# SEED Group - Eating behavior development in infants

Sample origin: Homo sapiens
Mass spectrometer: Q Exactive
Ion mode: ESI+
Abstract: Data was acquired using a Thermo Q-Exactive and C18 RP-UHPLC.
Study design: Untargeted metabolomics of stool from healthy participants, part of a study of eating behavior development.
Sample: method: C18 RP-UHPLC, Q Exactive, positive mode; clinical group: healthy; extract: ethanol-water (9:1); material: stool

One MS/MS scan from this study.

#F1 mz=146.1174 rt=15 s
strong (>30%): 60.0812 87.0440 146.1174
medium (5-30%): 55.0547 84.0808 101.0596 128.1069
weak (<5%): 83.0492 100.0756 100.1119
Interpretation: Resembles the [M+H]+ spectrum of 5-Aminovaleric acid betaine (C[N+](C)(C)CCCCC(=O)[O-], m/z 160.1332); the precursor differs by -CH2. Ion C7H16NO2+, neutral C7H15NO2. Reads as one CH2 fewer (demethylated form or lower homolog). The link is tentative.
Annotated peaks: m/z 55.0547 C4H7+ loss of C3H9NO2; m/z 60.0812 C3H10N+ loss of C4H6O2; m/z 83.0492 C5H7O+ loss of C2H9NO; m/z 87.0440 C4H7O2+ loss of C3H9N; m/z 101.0596 C5H9O2+ loss of C2H7N; m/z 146.1174 C7H16NO2+ precursor
